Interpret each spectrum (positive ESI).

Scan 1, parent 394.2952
58.0657	10	C3H8N+
72.0809	4	C4H10N+
73.8918	1
86.0961	1
91.0543	43	C7H7+
93.0701	1
95.0858	1
127.1121	1
136.0758	7	C8H10NO+
235.1448	4
268.2277	1
282.1409	2
284.2223	1
286.2386	2	C16H32NO3+
302.2325	16	C16H32NO4+ (C7H8 lost)
394.2959	100	C23H40NO4+ (precursor)
Assignment: Best ion formula, uncertain: C23H40NO4+. RT 2.8 min.

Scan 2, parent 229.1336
69.0451	10	C3H5N2+
70.0654	1
107.0492	1	C7H7O+
133.0647	1	C9H9O+ (C5H8N2 lost)
133.1012	1
161.0962	17	C11H13O+ (C3H4N2 lost)
162.0996	1
229.1337	100	C14H17N2O+ (precursor)
Assignment: C14H17N2O+; most likely C14H16N2O as [M+H]+. No structure assigned. RT 2.7 min.

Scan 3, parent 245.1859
55.0548	4
72.0811	100	C4H10N+
86.0966	48	C5H12N+
91.9123	2
140.1067	3
146.1176	60	C7H16NO2+ (C5H9NO lost)
151.0744	2
185.1333	2
185.1651	4	C10H21N2O+ (C2H4O2 lost)
199.1493	3
209.1299	14
223.0283	8
227.1405	4
245.1857	3	C12H25N2O3+ (precursor)
Assignment: C12H25N2O3+; most likely C12H24N2O3 as [M+H]+. No structure assigned. Likely class: Carboxylic acids and derivatives. RT 2.7 min.

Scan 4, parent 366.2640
58.0656	12	C3H8N+
81.0700	2	C6H9+
84.0809	2
91.0543	49	C7H7+
92.0578	2
93.0703	1
95.0855	1
105.0697	1
107.0856	1
147.1170	1
157.1010	1
240.1964	1
256.1908	4	C14H26NO3+
258.2065	3	C14H28NO3+
267.1687	2
274.2011	17	C14H28NO4+ (C7H8 lost)
311.1990	2
312.2044	3
329.2114	2
330.2147	2
366.2649	100	C21H36NO4+ (precursor)
Assignment: Best ion formula, uncertain: C21H36NO4+. RT 2.7 min.

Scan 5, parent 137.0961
55.0184	17	C3H3O+ (C6H10 lost)
55.0548	3	C4H7+ (C5H6O lost)
67.0547	33	C5H7+ (C4H6O lost)
69.0339	4	C4H5O+ (C5H8 lost)
70.9422	3
78.9502	3
79.0545	11	C6H7+ (C3H6O lost)
81.0702	49	C6H9+ (C3H4O lost)
82.0655	14
82.0734	4
83.0858	3	C6H11+ (C3H2O lost)
91.0543	15	C7H7+ (C2H6O lost)
91.9130	3
93.0702	14	C7H9+ (C2H4O lost)
95.0493	41	C6H7O+ (C3H6 lost)
95.0856	16	C7H11+ (C2H2O lost)
96.0443	14
97.0522	4
105.9351	2
107.0858	3	C8H11+ (CH2O lost)
108.0807	4
109.0648	16	C7H9O+ (C2H4 lost)
109.1014	20	C8H13+ (CO lost)
110.0602	10
110.0967	24
114.9707	10
123.0677	3
137.0963	100	C9H13O+ (precursor)
Assignment: Composition C9H13O+; not identified further. RT 2.6 min.

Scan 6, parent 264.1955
58.0657	12	C3H8N+
70.0654	3	C4H8N+
78.0615	2
91.0543	61	C7H7+
149.0975	3
172.1331	28	C9H18NO2+ (C7H8 lost)
186.8745	3
223.0770	3
264.1958	100	C16H26NO2+ (precursor)
Assignment: C16H26NO2+; most likely C16H26NO2 as [M]+. No structure assigned. RT 2.7 min.
Candidates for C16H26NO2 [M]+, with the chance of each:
- 0.18 C[N+](C)(CCCCCCC(=O)O)Cc1ccccc1 (in silico)
- 0.82 other

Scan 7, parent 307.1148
74.9453	6
86.0968	7
91.0542	14	C7H7+
93.0699	7	C7H9+
159.1175	9
195.1188	7
263.1640	7
289.1046	66	C12H13N6O3+ (H2O lost)
307.1158	100	C12H15N6O4+ (precursor)
Assignment: Best formula C12H14N6O4 as [M+H]+; not identified further. RT 2.7 min.

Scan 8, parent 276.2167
55.0132	3
67.0547	3	C5H7+
81.0701	15	C6H9+
84.0444	4	C4H6NO+
86.0964	4	C5H12N+
95.0855	6	C7H11+
100.0758	13	C5H10NO+
101.0597	14	C5H9O2+
108.9929	3
118.0861	6	C5H12NO2+
123.1166	4	C9H15+
126.0549	5	C6H8NO2+
138.0550	13
138.0919	4	C8H12NO+
141.1283	5	C9H17O+
158.1544	4	C9H20NO+
174.1125	15	C8H16NO3+
192.2324	3
198.1487	4	C11H20NO2+ (C3H10O2 lost)
213.0440	4
233.0936	6
240.1599	3
240.1957	4	C14H26NO2+ (2 H2O lost)
242.8040	3
253.0359	6
258.2064	54	C14H28NO3+ (H2O lost)
259.2086	6
276.2171	100	C14H30NO4+ (precursor)
Assignment: C14H30NO4+; most likely C14H29NO4 as [M+H]+. No structure assigned. RT 2.7 min.

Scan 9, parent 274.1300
60.0447	5	C2H6NO+
69.0337	9	C4H5O+
83.0494	39	C5H7O+
84.0446	6	C4H6NO+
86.0604	12	C4H8NO+
91.9142	8
104.0706	13	C4H10NO2+
110.0607	6	C6H8NO+
111.0441	34	C6H7O2+
128.0703	10	C6H10NO2+
140.1071	100	C8H14NO+
186.1121	11	C9H16NO3+ (C3H4O3 lost)
214.1073	41	C10H16NO4+ (C2H4O2 lost)
232.9280	12
274.1282	23	C12H20NO6+ (precursor)
Assignment: Composition C12H20NO6+; not identified further. RT 2.8 min.

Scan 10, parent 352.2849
58.0656	10	C3H8N+
86.0962	1	C5H12N+
88.9189	2
91.0543	32	C7H7+
92.0579	1
95.0855	1	C7H11+
107.9054	2
139.0997	2
192.0272	1
237.1072	2
242.2118	6	C14H28NO2+
244.2292	3
260.2216	10	C14H30NO3+ (C7H8 lost)
335.1464	2
352.2849	100	C21H38NO3+ (precursor)
Assignment: Composition C21H38NO3+; not identified further. Likely class: Benzene and substituted derivatives. RT 2.7 min.

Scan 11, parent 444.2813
70.0652	2
72.0813	3
84.0442	2
86.0965	49	C5H12N+
89.0710	50	C3H9N2O+
132.1022	7	C6H14NO2+
155.0820	2
166.0499	16	C8H8NO3+
172.1078	3
183.0766	44	C8H11N2O3+
197.1276	2
200.1030	100	C8H14N3O3+
201.1055	4
245.1865	22	C12H25N2O3+
313.1870	12	C14H25N4O4+
403.2099	13
Assignment: C20H38N5O6+; most likely C20H37N5O6 as [M+H]+. No structure assigned. RT 2.6 min.
Candidates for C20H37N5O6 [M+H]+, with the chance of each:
- 0.07 CC(C)CC(NC(=O)C(CC(C)C)NC(=O)C(CCC(N)=O)NC(=O)C(C)N)C(=O)O (in silico)
- 0.03 CCC(C)C(NC(=O)C(CC(C)C)NC(=O)C(CCC(N)=O)NC(=O)C(C)N)C(=O)O (in silico)
- 0.90 other

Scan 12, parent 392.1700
69.0339	4	C4H5O+
70.0654	9
84.0809	5
86.0966	18
159.1169	5	C12H15+
161.0934	5
199.1453	6
211.1479	30	C16H19+
229.1584	50	C16H21O+
247.1692	100	C16H23O2+
257.1534	6	C17H21O2+
259.0833	10	C14H13NO4+•
275.1641	22	C17H23O3+
293.1756	28	C17H25O4+ (C3HNO3 lost)
301.3488	5
392.1753	8	C20H26NO7+ (precursor)
Assignment: Level 4: C20H26NO7+. RT 2.8 min.

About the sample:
Organism or sample type: Rattus norvegicus
Mass spectrometer: Q Exactive
Preparation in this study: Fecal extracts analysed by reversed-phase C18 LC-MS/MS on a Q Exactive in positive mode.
Sample: material: feces; setting: chronic disruption of rhythms; treatment: prebiotic diet
Data set: ONR Primary - Rat - fecal
Accession: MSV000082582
